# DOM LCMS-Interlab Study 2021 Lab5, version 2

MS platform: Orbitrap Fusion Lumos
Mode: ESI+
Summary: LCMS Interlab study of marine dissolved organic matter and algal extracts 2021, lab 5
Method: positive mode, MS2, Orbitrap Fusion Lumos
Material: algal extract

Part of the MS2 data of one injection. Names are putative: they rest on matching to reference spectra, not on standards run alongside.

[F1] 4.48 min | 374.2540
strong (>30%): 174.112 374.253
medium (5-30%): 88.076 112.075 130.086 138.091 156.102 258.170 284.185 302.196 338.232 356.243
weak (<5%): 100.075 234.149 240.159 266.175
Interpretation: C19H36NO6+; most likely C19H35NO6 as [M+H]+. No structure assigned. Confidence 0.81.
Peak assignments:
88.076 = C4H10NO+
100.075 = C5H10NO+
112.075 = C6H10NO+
130.086 = C6H12NO2+
138.091 = C8H12NO+
156.102 = C8H14NO2+
174.112 = C8H16NO3+
240.159 = C13H22NO3+ (C6H14O3 lost)
258.170 = C13H24NO4+ (C6H12O2 lost)
284.185 = C15H26NO4+ (C4H10O2 lost)
302.196 = C15H28NO5+ (C4H8O lost)
338.232 = C19H32NO4+ (2 H2O lost)
356.243 = C19H34NO5+ (H2O lost)
374.253 = C19H36NO6+ (precursor)

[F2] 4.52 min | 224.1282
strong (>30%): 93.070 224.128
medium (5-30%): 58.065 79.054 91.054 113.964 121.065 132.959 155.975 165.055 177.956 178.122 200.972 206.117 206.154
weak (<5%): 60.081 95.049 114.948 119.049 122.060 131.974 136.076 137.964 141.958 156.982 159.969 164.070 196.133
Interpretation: Ion formula C12H18NO3+; adduct and structure open. Confidence 1.00.
Peak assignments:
58.065 = C3H8N+ (C9H10O3 lost)
60.081 = C3H10N+ (C9H8O3 lost)
79.054 = C6H7+ (C6H11NO3 lost)
91.054 = C7H7+ (C5H11NO3 lost)
93.070 = C7H9+ (C5H9NO3 lost)
95.049 = C6H7O+ (C6H11NO2 lost)
119.049 = C8H7O+ (C4H11NO2 lost)
121.065 = C8H9O+ (C4H9NO2 lost)
122.060 = C7H8NO+ (C5H10O2 lost)
136.076 = C8H10NO+ (C4H8O2 lost)
164.070 = C9H10NO2+ (C3H8O lost)
165.055 = C9H9O3+ (C3H9N lost)
178.122 = C11H16NO+ (CH2O2 lost)
196.133 = C11H18NO2+ (CO lost)
206.117 = C12H16NO2+ (H2O lost)
224.128 = C12H18NO3+ (precursor)

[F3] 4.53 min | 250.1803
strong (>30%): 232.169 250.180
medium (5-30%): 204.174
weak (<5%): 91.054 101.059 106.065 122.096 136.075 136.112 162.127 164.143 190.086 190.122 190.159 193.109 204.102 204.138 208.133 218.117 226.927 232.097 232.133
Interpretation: C15H24NO2+; most likely C15H23NO2 as [M+H]+. No structure assigned. Confidence 0.90.
Peak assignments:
91.054 = C7H7+ (C8H17NO2 lost)
101.059 = C5H9O2+ (C10H15N lost)
106.065 = C7H8N+ (C8H16O2 lost)
122.096 = C8H12N+ (C7H12O2 lost)
136.075 = C8H10NO+ (C7H14O lost)
136.112 = C9H14N+ (C6H10O2 lost)
162.127 = C11H16N+ (C4H8O2 lost)
164.143 = C11H18N+ (C4H6O2 lost)
190.122 = C12H16NO+ (C3H8O lost)
190.159 = C13H20N+ (C2H4O2 lost)
204.138 = C13H18NO+ (C2H6O lost)
204.174 = C14H22N+ (CH2O2 lost)
208.133 = C12H18NO2+ (C3H6 lost)
232.169 = C15H22NO+ (H2O lost)
250.180 = C15H24NO2+ (precursor)

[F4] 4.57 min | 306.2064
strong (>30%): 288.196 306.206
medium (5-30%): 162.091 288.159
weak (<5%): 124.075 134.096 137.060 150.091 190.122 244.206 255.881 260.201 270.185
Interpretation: C18H28NO3+; most likely C18H27NO3 as [M+H]+. No structure assigned. Confidence 0.84.
Peak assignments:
124.075 = C7H10NO+ (C11H18O2 lost)
134.096 = C9H12N+ (C9H16O3 lost)
137.060 = C8H9O2+ (C10H19NO lost)
150.091 = C9H12NO+ (C9H16O2 lost)
162.091 = C10H12NO+ (C8H16O2 lost)
190.122 = C12H16NO+ (C6H12O2 lost)
244.206 = C17H26N+ (CH2O3 lost)
260.201 = C17H26NO+ (CH2O2 lost)
270.185 = C18H24NO+ (2 H2O lost)
288.196 = C18H26NO2+ (H2O lost)
306.206 = C18H28NO3+ (precursor)

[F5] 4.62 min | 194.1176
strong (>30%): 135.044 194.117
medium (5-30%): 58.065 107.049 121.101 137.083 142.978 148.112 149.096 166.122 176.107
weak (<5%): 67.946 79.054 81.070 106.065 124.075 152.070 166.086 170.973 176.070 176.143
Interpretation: Ion formula C11H16NO2+; adduct and structure open. Confidence 0.99.
Peak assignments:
58.065 = C3H8N+ (C8H8O2 lost)
79.054 = C6H7+ (C5H9NO2 lost)
81.070 = C6H9+ (C5H7NO2 lost)
106.065 = C7H8N+ (C4H8O2 lost)
107.049 = C7H7O+ (C4H9NO lost)
121.101 = C9H13+ (C2H3NO2 lost)
124.075 = C7H10NO+ (C4H6O lost)
135.044 = C8H7O2+ (C3H9N lost)
137.083 = C8H11NO+•
148.112 = C10H14N+ (CH2O2 lost)
149.096 = C10H13O+ (CH3NO lost)
152.070 = C8H10NO2+ (C3H6 lost)
166.086 = C9H12NO2+ (C2H4 lost)
166.122 = C10H16NO+ (CO lost)
176.107 = C11H14NO+ (H2O lost)
194.117 = C11H16NO2+ (precursor)

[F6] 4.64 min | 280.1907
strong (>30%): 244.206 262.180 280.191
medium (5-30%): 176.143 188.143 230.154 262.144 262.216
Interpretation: Ion formula C16H26NO3+; adduct and structure open. Confidence 0.98.
Peak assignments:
176.143 = C12H18N+ (C4H8O3 lost)
188.143 = C13H18N+ (C3H8O3 lost)
230.154 = C15H20NO+ (CH6O2 lost)
262.180 = C16H24NO2+ (H2O lost)
280.191 = C16H26NO3+ (precursor)
Structure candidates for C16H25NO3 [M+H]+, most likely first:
5% CC1CC(O)C23CCCN4CCCC42C(=O)CC3C1O
4% CC1CC2(O)N3CCCC4C(=O)CC(C1O)C42CCC3
3% sauroine, CC1CC(O)C2(O)CC(=O)C3CCCN4CCCC2C134
88% something else

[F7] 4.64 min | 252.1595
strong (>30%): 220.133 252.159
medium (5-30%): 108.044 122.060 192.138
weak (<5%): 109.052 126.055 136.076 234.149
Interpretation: C14H22NO3+; most likely C14H21NO3 as [M+H]+. No structure assigned. Confidence 0.98.
Peak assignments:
108.044 = C6H6NO+ (C8H16O2 lost)
122.060 = C7H8NO+ (C7H14O2 lost)
126.055 = C6H8NO2+ (C8H14O lost)
136.076 = C8H10NO+ (C6H12O2 lost)
192.138 = C12H18NO+ (C2H4O2 lost)
220.133 = C13H18NO2+ (CH4O lost)
234.149 = C14H20NO2+ (H2O lost)
252.159 = C14H22NO3+ (precursor)
Structure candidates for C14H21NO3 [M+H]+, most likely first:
10% COC(=O)CCCCCCCc1ccc(O)cn1 (in silico)
90% something else

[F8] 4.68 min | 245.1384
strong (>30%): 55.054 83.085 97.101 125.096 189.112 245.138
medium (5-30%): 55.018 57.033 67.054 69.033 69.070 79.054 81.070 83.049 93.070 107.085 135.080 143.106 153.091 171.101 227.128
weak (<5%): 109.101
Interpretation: Ion formula C12H21O5+; adduct and structure open. Confidence 1.00.
Peak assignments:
55.018 = C3H3O+ (C9H18O4 lost)
55.054 = C4H7+ (C8H14O5 lost)
57.033 = C3H5O+ (C9H16O4 lost)
67.054 = C5H7+ (C7H14O5 lost)
69.033 = C4H5O+ (C8H16O4 lost)
69.070 = C5H9+ (C7H12O5 lost)
79.054 = C6H7+ (C6H14O5 lost)
81.070 = C6H9+ (C6H12O5 lost)
83.049 = C5H7O+ (C7H14O4 lost)
83.085 = C6H11+ (C6H10O5 lost)
93.070 = C7H9+ (C5H12O5 lost)
97.101 = C7H13+ (C5H8O5 lost)
107.085 = C8H11+ (C4H10O5 lost)
109.101 = C8H13+ (C4H8O5 lost)
125.096 = C8H13O+ (C4H8O4 lost)
135.080 = C9H11O+ (C3H10O4 lost)
143.106 = C8H15O2+ (C4H6O3 lost)
153.091 = C9H13O2+ (C3H8O3 lost)
171.101 = C9H15O3+ (C3H6O2 lost)
189.112 = C9H17O4+ (C3H4O lost)
227.128 = C12H19O4+ (H2O lost)
245.138 = C12H21O5+ (precursor)

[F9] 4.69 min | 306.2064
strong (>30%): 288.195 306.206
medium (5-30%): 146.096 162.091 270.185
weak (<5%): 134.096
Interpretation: Ion formula C18H28NO3+; adduct and structure open. Confidence 1.00.
Peak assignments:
134.096 = C9H12N+ (C9H16O3 lost)
146.096 = C10H12N+ (C8H16O3 lost)
162.091 = C10H12NO+ (C8H16O2 lost)
270.185 = C18H24NO+ (2 H2O lost)
288.195 = C18H26NO2+ (H2O lost)
306.206 = C18H28NO3+ (precursor)

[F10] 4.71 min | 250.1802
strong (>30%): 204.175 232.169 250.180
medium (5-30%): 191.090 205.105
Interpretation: C15H24NO2+; most likely C15H23NO2 as [M+H]+. No structure assigned. Confidence 0.95.
Peak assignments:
204.175 = C14H22N+ (CH2O2 lost)
232.169 = C15H22NO+ (H2O lost)
250.180 = C15H24NO2+ (precursor)
Structure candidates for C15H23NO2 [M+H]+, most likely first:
8% 10-pyridin-3-yldecanoic acid, O=C(O)CCCCCCCCCc1cccnc1
4% 10-pyridin-2-yldecanoic acid, O=C(O)CCCCCCCCCc1ccccn1
88% something else

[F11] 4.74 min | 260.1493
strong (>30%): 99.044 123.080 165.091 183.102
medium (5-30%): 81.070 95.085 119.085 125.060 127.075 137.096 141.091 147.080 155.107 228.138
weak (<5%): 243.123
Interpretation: Ion formula C12H22NO5+; adduct and structure open. Confidence 1.00.
Peak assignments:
81.070 = C6H9+ (C6H13NO5 lost)
95.085 = C7H11+ (C5H11NO5 lost)
99.044 = C5H7O2+ (C7H15NO3 lost)
119.085 = C9H11+ (C3H11NO5 lost)
123.080 = C8H11O+ (C4H11NO4 lost)
125.060 = C7H9O2+ (C5H13NO3 lost)
127.075 = C7H11O2+ (C5H11NO3 lost)
137.096 = C9H13O+ (C3H9NO4 lost)
141.091 = C8H13O2+ (C4H9NO3 lost)
147.080 = C10H11O+ (C2H11NO4 lost)
155.107 = C9H15O2+ (C3H7NO3 lost)
165.091 = C10H13O2+ (C2H9NO3 lost)
183.102 = C10H15O3+ (C2H7NO2 lost)
243.123 = C12H19O5+ (NH3 lost)

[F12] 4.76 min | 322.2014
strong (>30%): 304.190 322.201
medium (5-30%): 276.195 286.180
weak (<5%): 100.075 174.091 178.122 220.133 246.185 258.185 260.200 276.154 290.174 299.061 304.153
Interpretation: C18H28NO4+; most likely C18H27NO4 as [M+H]+. No structure assigned. Confidence 0.92.
Peak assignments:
100.075 = C5H10NO+
174.091 = C11H12NO+ (C7H16O3 lost)
178.122 = C11H16NO+ (C7H12O3 lost)
220.133 = C13H18NO2+ (C5H10O2 lost)
246.185 = C16H24NO+ (C2H4O3 lost)
258.185 = C17H24NO+ (CH2O2 + H2O lost)
260.200 = C17H26NO+ (CH2O3 lost)
276.195 = C17H26NO2+ (CH2O2 lost)
286.180 = C18H24NO2+ (2 H2O lost)
290.174 = C17H24NO3+ (CH4O lost)
304.190 = C18H26NO3+ (H2O lost)
322.201 = C18H28NO4+ (precursor)

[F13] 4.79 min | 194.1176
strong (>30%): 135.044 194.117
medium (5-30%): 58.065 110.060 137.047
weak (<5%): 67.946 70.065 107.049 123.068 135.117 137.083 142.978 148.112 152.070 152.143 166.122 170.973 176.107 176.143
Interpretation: C11H16NO2+; most likely C11H15NO2 as [M+H]+. No structure assigned. Confidence 0.72.
Peak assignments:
58.065 = C3H8N+ (C8H8O2 lost)
70.065 = C4H8N+ (C7H8O2 lost)
107.049 = C7H7O+ (C4H9NO lost)
110.060 = C6H8NO+ (C5H8O lost)
123.068 = C7H9NO+•
135.044 = C8H7O2+ (C3H9N lost)
135.117 = C10H15+ (CHNO2 lost)
137.083 = C8H11NO+•
148.112 = C10H14N+ (CH2O2 lost)
152.070 = C8H10NO2+ (C3H6 lost)
166.122 = C10H16NO+ (CO lost)
176.107 = C11H14NO+ (H2O lost)
194.117 = C11H16NO2+ (precursor)

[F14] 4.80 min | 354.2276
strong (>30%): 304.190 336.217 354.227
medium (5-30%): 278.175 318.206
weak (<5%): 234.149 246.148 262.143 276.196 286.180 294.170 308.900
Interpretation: C19H32NO5+; most likely C19H31NO5 as [M+H]+. No structure assigned. Confidence 0.98.
Peak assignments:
234.149 = C14H20NO2+ (C5H12O3 lost)
276.196 = C17H26NO2+ (C2H6O3 lost)
278.175 = C16H24NO3+ (C3H8O2 lost)
286.180 = C18H24NO2+ (CH8O3 lost)
294.170 = C16H24NO4+ (C3H8O lost)
304.190 = C18H26NO3+ (CH6O2 lost)
318.206 = C19H28NO3+ (2 H2O lost)
336.217 = C19H30NO4+ (H2O lost)
354.227 = C19H32NO5+ (precursor)

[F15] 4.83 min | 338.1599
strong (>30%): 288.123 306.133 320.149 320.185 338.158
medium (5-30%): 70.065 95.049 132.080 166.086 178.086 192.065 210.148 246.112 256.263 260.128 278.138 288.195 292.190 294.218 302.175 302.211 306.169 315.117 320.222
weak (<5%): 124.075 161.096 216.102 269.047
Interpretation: Ion formula C17H24NO6+; adduct and structure open. Confidence 1.00.
Peak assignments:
70.065 = C4H8N+
95.049 = C6H7O+
124.075 = C7H10NO+
132.080 = C9H10N+
161.096 = C11H13O+ (C6H11NO5 lost)
166.086 = C9H12NO2+ (C8H12O4 lost)
178.086 = C10H12NO2+ (C7H12O4 lost)
192.065 = C10H10NO3+ (C7H14O3 lost)
210.148 = C12H20NO2+ (C5H4O4 lost)
216.102 = C13H14NO2+ (C4H10O4 lost)
246.112 = C14H16NO3+ (C3H8O3 lost)
260.128 = C15H18NO3+ (C2H6O3 lost)
278.138 = C15H20NO4+ (C2H4O2 lost)
288.123 = C16H18NO4+ (CH6O2 lost)
306.133 = C16H20NO5+ (CH4O lost)
320.149 = C17H22NO5+ (H2O lost)
338.158 = C17H24NO6+ (precursor)

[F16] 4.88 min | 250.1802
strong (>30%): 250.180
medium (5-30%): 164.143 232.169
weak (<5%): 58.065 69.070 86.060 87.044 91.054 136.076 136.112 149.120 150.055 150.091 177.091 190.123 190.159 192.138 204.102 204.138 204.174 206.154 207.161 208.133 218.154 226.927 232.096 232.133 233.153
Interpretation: Ion formula C15H24NO2+; adduct and structure open. Confidence 0.98.
Peak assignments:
58.065 = C3H8N+ (C12H16O2 lost)
69.070 = C5H9+ (C10H15NO2 lost)
86.060 = C4H8NO+ (C11H16O lost)
87.044 = C4H7O2+ (C11H17N lost)
91.054 = C7H7+ (C8H17NO2 lost)
136.076 = C8H10NO+ (C7H14O lost)
136.112 = C9H14N+ (C6H10O2 lost)
149.120 = C10H15N+•
150.055 = C8H8NO2+ (C7H16 lost)
150.091 = C9H12NO+ (C6H12O lost)
164.143 = C11H18N+ (C4H6O2 lost)
177.091 = C11H13O2+ (C4H11N lost)
190.123 = C12H16NO+ (C3H8O lost)
190.159 = C13H20N+ (C2H4O2 lost)
192.138 = C12H18NO+ (C3H6O lost)
204.138 = C13H18NO+ (C2H6O lost)
204.174 = C14H22N+ (CH2O2 lost)
206.154 = C13H20NO+ (C2H4O lost)
207.161 = C13H21NO+•
208.133 = C12H18NO2+ (C3H6 lost)
218.154 = C14H20NO+ (CH4O lost)
232.169 = C15H22NO+ (H2O lost)
233.153 = C15H21O2+ (NH3 lost)
250.180 = C15H24NO2+ (precursor)

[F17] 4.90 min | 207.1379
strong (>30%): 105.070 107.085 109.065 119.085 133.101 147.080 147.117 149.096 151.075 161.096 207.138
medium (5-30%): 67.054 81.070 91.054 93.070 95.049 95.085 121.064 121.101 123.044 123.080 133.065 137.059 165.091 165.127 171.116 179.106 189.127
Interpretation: Ion formula C13H19O2+; adduct and structure open. Confidence 1.00.
Peak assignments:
67.054 = C5H7+ (C8H12O2 lost)
81.070 = C6H9+ (C7H10O2 lost)
91.054 = C7H7+ (C6H12O2 lost)
93.070 = C7H9+ (C6H10O2 lost)
95.049 = C6H7O+ (C7H12O lost)
95.085 = C7H11+ (C6H8O2 lost)
105.070 = C8H9+ (C5H10O2 lost)
107.085 = C8H11+ (C5H8O2 lost)
109.065 = C7H9O+ (C6H10O lost)
119.085 = C9H11+ (C4H8O2 lost)
121.064 = C8H9O+ (C5H10O lost)
121.101 = C9H13+ (C4H6O2 lost)
123.044 = C7H7O2+ (C6H12 lost)
123.080 = C8H11O+ (C5H8O lost)
133.065 = C9H9O+ (C4H10O lost)
133.101 = C10H13+ (C3H6O2 lost)
137.059 = C8H9O2+ (C5H10 lost)
147.080 = C10H11O+ (C3H8O lost)
147.117 = C11H15+ (C2H4O2 lost)
149.096 = C10H13O+ (C3H6O lost)
151.075 = C9H11O2+ (C4H8 lost)
161.096 = C11H13O+ (C2H6O lost)
165.091 = C10H13O2+ (C3H6 lost)
165.127 = C11H17O+ (C2H2O lost)
171.116 = C13H15+ (2 H2O lost)
179.106 = C11H15O2+ (C2H4 lost)
189.127 = C13H17O+ (H2O lost)
207.138 = C13H19O2+ (precursor)

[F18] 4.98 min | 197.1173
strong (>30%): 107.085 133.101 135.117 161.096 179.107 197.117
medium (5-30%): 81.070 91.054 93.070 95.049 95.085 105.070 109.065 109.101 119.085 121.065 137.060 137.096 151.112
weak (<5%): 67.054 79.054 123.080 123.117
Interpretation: [M+H]+, C11H16O3, CC1(C)CC(O)CC2(C)OC(=O)C=C12, Loliolide [level 2] Regioisomers cannot be ruled out by MS2. Compound class: Organoheterocyclic compounds / Benzofurans.
Peak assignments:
79.054 = C6H7+ (C5H10O3 lost)
81.070 = C6H9+ (C5H8O3 lost)
91.054 = C7H7+ (C4H10O3 lost)
93.070 = C7H9+ (C4H8O3 lost)
95.049 = C6H7O+ (C5H10O2 lost)
95.085 = C7H11+ (C4H6O3 lost)
105.070 = C8H9+ (C3H8O3 lost)
107.085 = C8H11+ (C3H6O3 lost)
109.065 = C7H9O+ (C4H8O2 lost)
109.101 = C8H13+ (C3H4O3 lost)
119.085 = C9H11+ (C2H6O3 lost)
121.065 = C8H9O+ (C3H8O2 lost)
123.080 = C8H11O+ (C3H6O2 lost)
123.117 = C9H15+ (C2H2O3 lost)
133.101 = C10H13+ (CH2O2 + H2O lost)
135.117 = C10H15+ (CH2O3 lost)
137.060 = C8H9O2+ (C3H8O lost)
137.096 = C9H13O+ (C2H4O2 lost)
151.112 = C10H15O+ (CH2O2 lost)
161.096 = C11H13O+ (2 H2O lost)
179.107 = C11H15O2+ (H2O lost)
197.117 = C11H17O3+ (precursor)

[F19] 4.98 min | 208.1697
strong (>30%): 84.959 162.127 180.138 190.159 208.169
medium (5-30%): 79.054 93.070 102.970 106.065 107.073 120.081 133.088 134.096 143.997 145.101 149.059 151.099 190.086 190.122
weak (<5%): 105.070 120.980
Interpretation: C13H22NO+; most likely C13H21NO as [M+H]+. No structure assigned. Confidence 0.94.
Peak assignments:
79.054 = C6H7+ (C7H15NO lost)
93.070 = C7H9+ (C6H13NO lost)
105.070 = C8H9+ (C5H13NO lost)
106.065 = C7H8N+ (C6H14O lost)
120.081 = C8H10N+ (C5H12O lost)
134.096 = C9H12N+ (C4H10O lost)
145.101 = C11H13+ (C2H9NO lost)
162.127 = C11H16N+ (C2H6O lost)
180.138 = C11H18NO+ (C2H4 lost)
190.159 = C13H20N+ (H2O lost)
208.169 = C13H22NO+ (precursor)

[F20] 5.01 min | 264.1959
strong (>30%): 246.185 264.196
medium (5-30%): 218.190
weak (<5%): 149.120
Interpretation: C16H26NO2+; most likely C16H25NO2 as [M+H]+. No structure assigned. Confidence 0.96.
Peak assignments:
218.190 = C15H24N+ (CH2O2 lost)
246.185 = C16H24NO+ (H2O lost)
264.196 = C16H26NO2+ (precursor)
Structure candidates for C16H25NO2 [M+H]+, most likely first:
10% 11-pyridin-4-ylundecanoic acid, O=C(O)CCCCCCCCCCc1ccncc1
9% 11-pyridin-2-ylundecanoic acid, O=C(O)CCCCCCCCCCc1ccccn1
81% something else

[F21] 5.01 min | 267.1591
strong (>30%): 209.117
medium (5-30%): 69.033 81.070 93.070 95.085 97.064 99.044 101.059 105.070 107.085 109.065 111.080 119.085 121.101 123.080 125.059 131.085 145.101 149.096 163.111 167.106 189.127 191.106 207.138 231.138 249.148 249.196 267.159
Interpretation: Ion formula C15H23O4+; adduct and structure open. Confidence 1.00.
Peak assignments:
69.033 = C4H5O+ (C11H18O3 lost)
81.070 = C6H9+ (C9H14O4 lost)
93.070 = C7H9+ (C8H14O4 lost)
95.085 = C7H11+ (C8H12O4 lost)
97.064 = C6H9O+ (C9H14O3 lost)
99.044 = C5H7O2+ (C10H16O2 lost)
101.059 = C5H9O2+ (C10H14O2 lost)
105.070 = C8H9+ (C7H14O4 lost)
107.085 = C8H11+ (C7H12O4 lost)
109.065 = C7H9O+ (C8H14O3 lost)
111.080 = C7H11O+ (C8H12O3 lost)
119.085 = C9H11+ (C6H12O4 lost)
121.101 = C9H13+ (C6H10O4 lost)
123.080 = C8H11O+ (C7H12O3 lost)
125.059 = C7H9O2+ (C8H14O2 lost)
131.085 = C10H11+ (C5H12O4 lost)
145.101 = C11H13+ (C4H10O4 lost)
149.096 = C10H13O+ (C5H10O3 lost)
163.111 = C11H15O+ (C4H8O3 lost)
167.106 = C10H15O2+ (C5H8O2 lost)
189.127 = C13H17O+ (C2H6O3 lost)
191.106 = C12H15O2+ (C3H8O2 lost)
207.138 = C13H19O2+ (C2H4O2 lost)
209.117 = C12H17O3+ (C3H6O lost)
231.138 = C15H19O2+ (2 H2O lost)
249.148 = C15H21O3+ (H2O lost)
267.159 = C15H23O4+ (precursor)

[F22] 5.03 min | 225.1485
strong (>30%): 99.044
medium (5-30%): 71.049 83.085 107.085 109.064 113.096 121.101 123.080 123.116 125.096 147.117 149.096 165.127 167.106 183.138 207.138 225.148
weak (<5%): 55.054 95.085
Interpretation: Ion formula C13H21O3+; adduct and structure open. Confidence 1.00.
Peak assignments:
55.054 = C4H7+ (C9H14O3 lost)
71.049 = C4H7O+ (C9H14O2 lost)
83.085 = C6H11+ (C7H10O3 lost)
95.085 = C7H11+ (C6H10O3 lost)
99.044 = C5H7O2+ (C8H14O lost)
107.085 = C8H11+ (C5H10O3 lost)
109.064 = C7H9O+ (C6H12O2 lost)
113.096 = C7H13O+ (C6H8O2 lost)
121.101 = C9H13+ (C4H8O3 lost)
123.080 = C8H11O+ (C5H10O2 lost)
123.116 = C9H15+ (C4H6O3 lost)
125.096 = C8H13O+ (C5H8O2 lost)
147.117 = C11H15+ (C2H6O3 lost)
149.096 = C10H13O+ (C3H8O2 lost)
165.127 = C11H17O+ (C2H4O2 lost)
167.106 = C10H15O2+ (C3H6O lost)
183.138 = C11H19O2+ (C2H2O lost)
207.138 = C13H19O2+ (H2O lost)
225.148 = C13H21O3+ (precursor)
